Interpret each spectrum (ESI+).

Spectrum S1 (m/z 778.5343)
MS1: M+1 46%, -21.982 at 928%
- ++++ (50-100%): 146.9813 [C2H5NaO4P+], 595.4667
- +++ (20-50%): 86.0961 [C5H12N+]
- ++ (5-20%): 67.0542 [C5H7+], 81.0697 [C6H9+], 92.0089, 95.0853 [C7H11+], 184.0736, 272.9880, 573.4841 [C35H66NaO4+], 719.4493
- + (0-5%): 97.1005 [C7H13+], 123.1162, 241.7529
Interpretation: C42H78NNaO8P+; most likely C42H78NO8P as [M+Na]+. No structure assigned. Class: Glycerophospholipids. Confidence 0.92. Retention 1112 s. Collision energy 30.

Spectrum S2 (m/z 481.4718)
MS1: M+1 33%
- ++++ (50-100%): 226.2159 [C14H28NO+], 282.2787 [C18H36NO+]
- +++ (20-50%): 92.0094, 225.2326 [C14H29N2+], 243.2427 [C14H31N2O+], 254.2472 [C16H32NO+], 281.2961
- ++ (5-20%): 88.1118 [C5H14N+], 183.9001, 299.3033, 308.8436, 422.2646
Interpretation: C30H61N2O2+; most likely C30H60N2O2 as [M+H]+. No structure assigned. Confidence 0.95. Retention 1112 s. Collision energy 30.
Candidates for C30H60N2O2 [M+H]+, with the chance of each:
CCCCCCCCCCCCCCCC(=O)NCCNC(=O)CCCCCCCCCCC (in silico) (0.20)
N-[2-(tetradecanoylamino)ethyl]tetradecanamide, CCCCCCCCCCCCCC(=O)NCCNC(=O)CCCCCCCCCCCCC (0.09)
other (0.71)

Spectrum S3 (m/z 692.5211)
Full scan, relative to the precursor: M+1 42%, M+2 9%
- ++++ (50-100%): 184.0727 [C5H15NO4P+]
- ++ (5-20%): 86.0962 [C5H12N+]
- + (0-5%): 124.9997
Interpretation: Lipid PC 29:0 (C37H74NO8P, [M+H]+); chains and positions are not fixed. Confidence 0.98. Retention 1115 s. Collision energy 30.

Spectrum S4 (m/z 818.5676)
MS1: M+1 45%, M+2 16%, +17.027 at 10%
- ++++ (50-100%): 184.0733 [C5H15NO4P+]
- ++ (5-20%): 86.0960 [C5H12N+]
- + (0-5%): 92.0086, 162.9547, 518.4459
Interpretation: Composition C47H81NO8P+; not identified further. Class: Glycerophospholipids. Confidence 0.94. Retention 1116 s. Collision energy 30.

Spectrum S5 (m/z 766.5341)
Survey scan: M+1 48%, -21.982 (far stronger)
- ++++ (50-100%): 146.9813 [C2H5NaO4P+]
- +++ (20-50%): 86.0961 [C5H12N+], 583.4689
- ++ (5-20%): 69.0697 [C5H9+], 81.0695 [C6H9+], 95.0854 [C7H11+], 561.4865 [C36H65O4+], 707.4587 [C38H69NaO8P+ loss of C3H9N]
- + (0-5%): 67.0542 [C5H7+], 83.0856, 97.1009 [C7H13+], 121.1010 [C9H13+], 184.0737, 766.5322 [C41H78NNaO8P+ (precursor)]
Interpretation: C41H78NNaO8P+; most likely C41H78NO8P as [M+Na]+. No structure assigned. Class: Glycerophospholipids. Confidence 0.97. Retention 1126 s. Collision energy 30.

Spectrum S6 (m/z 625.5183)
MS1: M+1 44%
- ++++ (50-100%): 67.0540 [C5H7+], 69.0698 [C5H9+], 81.0698 [C6H9+], 92.0106, 95.0853 [C7H11+], 339.2894 [C21H39O3+]
- +++ (20-50%): 83.0854 [C6H11+], 91.0540 [C7H7+], 93.0695 [C7H9+], 97.1010 [C7H13+], 105.0693 [C8H9+], 109.1009 [C8H13+], 119.0853 [C9H11+], 121.1011 [C9H13+]
Interpretation: Composition C41H69O4+; not identified further. Class: Glycerolipids. Confidence 0.99. Retention 1127 s. Collision energy 30.

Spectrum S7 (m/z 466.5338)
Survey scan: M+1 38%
- ++++ (50-100%): 466.5337 [C32H68N+ (precursor)]
- + (0-5%): 57.0701 [C4H9+], 71.0852 [C5H11+], 74.0964 [C4H12N+], 85.1010 [C6H13+], 92.0094, 242.2842 [C16H36N+]
Interpretation: Composition C32H68N+; not identified further. Class: Organonitrogen compounds. Confidence 0.99. Retention 1127 s. Collision energy 30.

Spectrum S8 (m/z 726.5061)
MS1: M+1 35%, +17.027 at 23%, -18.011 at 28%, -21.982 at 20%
- ++++ (50-100%): 92.0077, 311.2584, 585.4830
- +++ (20-50%): 67.0540 [C5H7+], 69.0698 [C5H9+], 81.0698 [C6H9+], 93.0694 [C7H9+], 95.0852 [C7H11+], 97.1017 [C7H13+], 109.1008 [C8H13+], 121.1009 [C9H13+], 135.1165 [C10H15+], 383.4152, 494.7220
Interpretation: [M+H]+ of PE 35:4, C40H72NO8P (rule-based lipid annotation). Retention 1128 s. Collision energy 30.

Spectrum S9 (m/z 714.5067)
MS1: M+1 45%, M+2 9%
- ++++ (50-100%): 184.0734 [C5H15NO4P+], 573.4869 [C37H65O4+]
- +++ (20-50%): 67.0542 [C5H7+], 81.0696 [C6H9+], 95.0853 [C7H11+]
- ++ (5-20%): 69.0699 [C5H9+], 83.0854 [C6H11+], 86.0962 [C5H12N+], 93.0695 [C7H9+], 97.1011 [C7H13+], 109.1009 [C8H13+], 121.1006 [C9H13+], 123.1165 [C9H15+], 135.1165 [C10H15+]
Interpretation: Composition C39H73NO8P+; not identified further. Class: Glycerophospholipids. Confidence 1.00. Retention 1128 s. Collision energy 30.

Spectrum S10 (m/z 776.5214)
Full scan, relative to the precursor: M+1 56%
- ++++ (50-100%): 92.0098, 184.0737 [C5H15NO4P+], 635.5026 [C42H67O4+]
- +++ (20-50%): 67.0542 [C5H7+], 81.0695 [C6H9+], 83.0855 [C6H11+], 91.0540 [C7H7+], 93.0695 [C7H9+], 95.0855 [C7H11+], 107.0850 [C8H11+], 135.1166 [C10H15+]
- ++ (5-20%): 79.0541 [C6H7+], 109.1014 [C8H13+], 131.0855 [C10H11+]
Interpretation: Composition C44H75NO8P+; not identified further. Class: Glycerophospholipids. Confidence 1.00. Retention 1128 s. Collision energy 30.

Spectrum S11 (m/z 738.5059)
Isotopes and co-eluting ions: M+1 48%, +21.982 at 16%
- ++++ (50-100%): 313.2731 [C19H37O3+], 597.4893
- +++ (20-50%): 57.0700 [C4H9+], 67.0541 [C5H7+], 71.0854 [C5H11+], 81.0696 [C6H9+], 91.0539 [C7H7+], 93.0697 [C7H9+], 95.0854 [C7H11+], 109.1008 [C8H13+], 131.0853 [C10H11+]
- ++ (5-20%): 79.0540 [C6H7+], 83.0854 [C6H11+], 85.1009 [C6H13+]
Interpretation: Composition C41H73NO8P+; not identified further. Class: Glycerophospholipids. Confidence 1.00. Retention 1131 s. Collision energy 30.

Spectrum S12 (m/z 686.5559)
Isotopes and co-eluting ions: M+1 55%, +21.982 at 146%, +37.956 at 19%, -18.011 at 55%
- ++++ (50-100%): 250.2518 [C17H32N+], 264.2668
- ++ (5-20%): 92.0106, 167.8540, 238.2516 [C16H32N+], 268.2637 [C17H34NO+], 282.2786 [C18H36NO+], 380.3028, 447.7584
- + (0-5%): 63.0062
Interpretation: Fragments are those of a hexosylceramide. Mass fits HexCer 33:1;O2, C39H75NO8, as [M+H]+. Retention 1134 s. Collision energy 30.

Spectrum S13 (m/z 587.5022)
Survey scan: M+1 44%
- ++++ (50-100%): 57.0701 [C4H9+], 71.0855 [C5H11+], 81.0698 [C6H9+], 93.0701 [C7H9+], 95.0853 [C7H11+]
- +++ (20-50%): 67.0547 [C5H7+], 69.0698 [C5H9+], 79.0540 [C6H7+], 254.1467, 327.2888 [C20H39O3+], 527.6683
Interpretation: Best ion formula, uncertain: C38H67O4+. Confidence 0.89. Retention 1135 s. Collision energy 30.

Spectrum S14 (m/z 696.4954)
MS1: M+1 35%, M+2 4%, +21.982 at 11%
- ++++ (50-100%): 92.0098, 336.2281 [C16H35NO4P+], 361.2716 [C23H37O3+]
- +++ (20-50%): 81.0695 [C6H9+], 88.1118, 93.0694 [C7H9+], 95.0851 [C7H11+], 97.0643 [C6H9O+], 121.1022, 203.1799 [C15H23+], 238.2532 [C16H32N+], 318.2968, 356.0294, 464.1062
Interpretation: Composition C39H71NO7P+; not identified further. Class: Glycerophospholipids. Confidence 0.97. Retention 1139 s. Collision energy 30.

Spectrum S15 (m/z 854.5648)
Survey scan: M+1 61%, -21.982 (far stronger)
- ++++ (50-100%): 86.0962 [C5H12N+], 146.9810 [C2H5NaO4P+], 671.4993
- ++ (5-20%): 60.0527, 65.9504, 242.8239, 274.3208, 548.0884
Interpretation: Lipid PC 40:7 (C48H82NO8P, [M+Na]+); chains and positions are not fixed. Another ion of the same compound would help confirm this. Confidence 0.91. Retention 1140 s. Collision energy 30.

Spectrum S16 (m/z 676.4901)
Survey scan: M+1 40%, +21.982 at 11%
- ++++ (50-100%): 535.4699 [C34H63O4+]
- +++ (20-50%): 95.0852 [C7H11+]
- ++ (5-20%): 57.0701 [C4H9+], 67.0540 [C5H7+], 69.0698 [C5H9+], 71.0854 [C5H11+], 81.0696 [C6H9+], 83.0856 [C6H11+], 85.1009 [C6H13+], 97.1008 [C7H13+], 109.1009 [C8H13+], 121.1013 [C9H13+], 123.1165 [C9H15+], 225.2206 [C15H29O+]
Interpretation: Composition C36H71NO8P+; not identified further. Class: Glycerophospholipids. Confidence 1.00. Retention 1140 s. Collision energy 30.

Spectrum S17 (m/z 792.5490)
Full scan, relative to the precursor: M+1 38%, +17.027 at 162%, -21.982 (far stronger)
- ++++ (50-100%): 146.9811 [C2H5NaO4P+], 184.0726
- +++ (20-50%): 86.0962 [C5H12N+], 92.0106 [C3H3NNaO+], 339.2875 [C21H39O3+], 609.4819
- ++ (5-20%): 69.0698 [C5H9+], 81.0698 [C6H9+], 83.0853 [C6H11+], 128.1354, 162.1161, 267.8227, 431.8920, 587.4975 [C36H68NaO4+]
Interpretation: Best ion formula, uncertain: C43H80NNaO8P+. Retention 1141 s. Collision energy 30.

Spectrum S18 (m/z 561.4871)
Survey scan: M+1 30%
- ++++ (50-100%): 67.0544 [C5H7+], 69.0698 [C5H9+], 81.0701 [C6H9+], 83.0855 [C6H11+], 95.0857 [C7H11+], 121.1009 [C9H13+], 135.1174 [C10H15+], 561.4852 [C36H65O4+ (precursor)]
- +++ (20-50%): 55.0546 [C4H7+], 93.0698 [C7H9+], 97.1014 [C7H13+], 109.1014 [C8H13+], 297.2097, 310.8036
Interpretation: Composition C36H65O4+; not identified further. Confidence 0.99. Retention 1141 s. Collision energy 30.

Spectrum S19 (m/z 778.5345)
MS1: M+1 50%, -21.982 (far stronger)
- ++++ (50-100%): 146.9814 [C2H5NaO4P+], 184.0735, 595.4712 [C39H63O4+]
- +++ (20-50%): 86.0961 [C5H12N+]
- ++ (5-20%): 67.0539 [C5H7+], 92.0069, 92.0129, 95.0853 [C7H11+], 124.9995, 185.0753, 381.0608, 573.4794, 611.7500, 703.0803
Interpretation: Composition C42H78NNaO8P+; not identified further. Class: Glycerophospholipids. Confidence 0.97. Retention 1141 s. Collision energy 30.

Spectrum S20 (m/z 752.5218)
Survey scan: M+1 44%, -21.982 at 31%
- ++++ (50-100%): 184.0729 [C5H15NO4P+], 325.2726 [C20H37O3+], 611.4997
- +++ (20-50%): 67.0541 [C5H7+], 69.0697 [C5H9+], 81.0698 [C6H9+], 83.0852 [C6H11+], 91.0540 [C7H7+], 95.0855 [C7H11+], 119.0859 [C9H11+], 121.1011 [C9H13+]
- ++ (5-20%): 79.0545 [C6H7+], 92.0090, 93.0701 [C7H9+]
Interpretation: Composition C42H75NO8P+; not identified further. Class: Glycerophospholipids. Confidence 1.00. Retention 1142 s. Collision energy 30.

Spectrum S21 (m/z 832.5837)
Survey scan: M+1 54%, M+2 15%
- ++++ (50-100%): 184.0727 [C5H15NO4P+]
- ++ (5-20%): 86.0961 [C5H12N+]
- + (0-5%): 124.9994
Interpretation: C48H83NO8P+; most likely C48H82NO8P as [M+H]+. No structure assigned. Confidence 1.00. Retention 1142 s. Collision energy 30.

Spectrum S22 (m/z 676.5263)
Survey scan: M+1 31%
- ++++ (50-100%): 184.0734 [C5H15NO4P+]
- ++ (5-20%): 92.0108, 535.4729
- + (0-5%): 57.0699, 60.0807, 69.0697, 71.0855, 83.0855, 86.0961 [C5H12N+], 95.0852, 124.9995, 215.2491, 245.1627, 335.2920
Interpretation: ether phosphatidylcholine; PC O-29:1; C37H74NO7P; [M+H]+. Retention 1145 s. Collision energy 30.

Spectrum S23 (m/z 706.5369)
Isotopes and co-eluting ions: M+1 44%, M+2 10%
- ++++ (50-100%): 184.0728 [C5H15NO4P+]
- ++ (5-20%): 86.0962 [C5H12N+]
- + (0-5%): 124.9995
Interpretation: Lipid PC 30:0 (C38H76NO8P, [M+H]+); chains and positions are not fixed. Confidence 0.93. Retention 1145 s. Collision energy 30.

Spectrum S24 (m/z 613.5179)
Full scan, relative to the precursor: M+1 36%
- ++++ (50-100%): 57.0700 [C4H9+], 95.0853 [C7H11+], 327.2879 [C20H39O3+]
- +++ (20-50%): 67.0544 [C5H7+], 71.0857 [C5H11+], 81.0699 [C6H9+], 83.0855 [C6H11+], 85.1011 [C6H13+], 91.0538 [C7H7+], 92.0082, 105.0701 [C8H9+], 109.1013 [C8H13+], 119.0855 [C9H11+], 613.5165 [C40H69O4+ (precursor)]
Interpretation: Composition C40H69O4+; not identified further. Class: Glycerolipids. Confidence 1.00. Retention 1146 s. Collision energy 30.

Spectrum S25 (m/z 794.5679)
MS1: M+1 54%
- ++++ (50-100%): 184.0727 [C5H15NO4P+]
- ++ (5-20%): 86.0962 [C5H12N+]
- + (0-5%): 124.9995
Interpretation: C45H81NO8P+; most likely C45H80NO8P as [M+H]+. No structure assigned. Class: Glycerophospholipids. Confidence 1.00. Retention 1147 s. Collision energy 30.

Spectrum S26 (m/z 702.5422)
- ++++ (50-100%): 184.0728 [C5H15NO4P+]
- ++ (5-20%): 86.0962 [C5H12N+], 561.4874 [C36H65O4+]
- + (0-5%): 60.0807, 69.0697, 81.0697, 83.0852, 95.0855, 121.1008, 124.9996
Interpretation: Composition C39H77NO7P+; not identified further. Class: Glycerophospholipids. Confidence 0.99. Retention 1149 s. Collision energy 30.

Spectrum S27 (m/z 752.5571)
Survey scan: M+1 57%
- ++++ (50-100%): 184.0728 [C5H15NO4P+]
- ++ (5-20%): 86.0962 [C5H12N+]
- + (0-5%): 124.9990
Interpretation: Composition C43H79NO7P+; not identified further. Class: Glycerophospholipids. Confidence 0.99. Retention 1151 s. Collision energy 30.

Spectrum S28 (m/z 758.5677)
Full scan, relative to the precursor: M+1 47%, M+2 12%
- ++++ (50-100%): 184.0727 [C5H15NO4P+]
- ++ (5-20%): 86.0962 [C5H12N+]
- + (0-5%): 124.9994
Interpretation: Lipid PC 34:2 (C42H80NO8P, [M+H]+); chains and positions are not fixed. Confidence 0.98. Retention 1151 s. Collision energy 30.

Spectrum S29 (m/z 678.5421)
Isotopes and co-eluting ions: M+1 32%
- ++++ (50-100%): 184.0734 [C5H15NO4P+]
- ++ (5-20%): 86.0962 [C5H12N+]
- + (0-5%): 92.0088
Interpretation: ether phosphatidylcholine; PC O-29:0; C37H76NO7P; [M+H]+. Retention 1154 s. Collision energy 30.

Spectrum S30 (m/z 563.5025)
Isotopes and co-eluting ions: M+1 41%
- ++++ (50-100%): 57.0700 [C4H9+], 69.0698 [C5H9+], 81.0696 [C6H9+], 92.0112, 95.0855 [C7H11+], 563.5032 [C36H67O4+ (precursor)]
- +++ (20-50%): 67.0542 [C5H7+], 71.0855 [C5H11+], 83.0849 [C6H11+], 85.1009 [C6H13+], 97.1014 [C7H13+], 109.1009 [C8H13+], 121.1011 [C9H13+], 123.1163 [C9H15+]
Interpretation: C36H67O4+; most likely C36H68O5 as [M+H-H2O]+. No structure assigned. Class: Glycerolipids. Confidence 0.93. Retention 1156 s. Collision energy 30.

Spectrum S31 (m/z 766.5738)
- ++++ (50-100%): 184.0728 [C5H15NO4P+]
- ++ (5-20%): 86.0961 [C5H12N+], 625.5056
- + (0-5%): 92.0106, 124.9993
Interpretation: Composition C44H81NO7P+; not identified further. Confidence 0.99. Retention 1156 s. Collision energy 30.

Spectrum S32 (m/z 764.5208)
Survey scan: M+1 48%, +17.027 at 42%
- ++++ (50-100%): 623.5042 [C37H70NO4P+•]
- +++ (20-50%): 57.0700 [C4H9+], 67.0541 [C5H7+], 71.0854 [C5H11+], 81.0697 [C6H9+], 91.0539 [C7H7+], 93.0694 [C7H9+], 95.0855 [C7H11+]
- ++ (5-20%): 79.0540 [C6H7+], 83.0856 [C6H11+], 85.1010 [C6H13+], 109.1009 [C8H13+], 119.0852 [C9H11+], 131.0855 [C10H11+]
Interpretation: Composition C43H75NO8P+; not identified further. Confidence 1.00. Retention 1158 s. Collision energy 30.

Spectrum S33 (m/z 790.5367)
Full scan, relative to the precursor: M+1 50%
- ++++ (50-100%): 649.5182 [C43H69O4+]
- +++ (20-50%): 67.0542 [C5H7+], 69.0698 [C5H9+], 79.0540 [C6H7+], 81.0697 [C6H9+], 91.0539 [C7H7+], 93.0698 [C7H9+], 95.0854 [C7H11+], 184.0733 [C5H15NO4P+]
- ++ (5-20%): 83.0854 [C6H11+], 97.1010 [C7H13+], 105.0698 [C8H9+], 121.1009 [C9H13+], 131.0849 [C10H11+]
Interpretation: Composition C45H77NO8P+; not identified further. Class: Glycerophospholipids. Confidence 1.00. Retention 1159 s. Collision energy 30.

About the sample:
Organism: Mus musculus
Acquired on: Thermo Q Exactive Orbitrap
Strain: 3T3-L1
Treatment: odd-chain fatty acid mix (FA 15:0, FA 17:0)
Genotype: wild type
Material: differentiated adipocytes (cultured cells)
Dose: 100 uM
Time: 96 h
Dataset: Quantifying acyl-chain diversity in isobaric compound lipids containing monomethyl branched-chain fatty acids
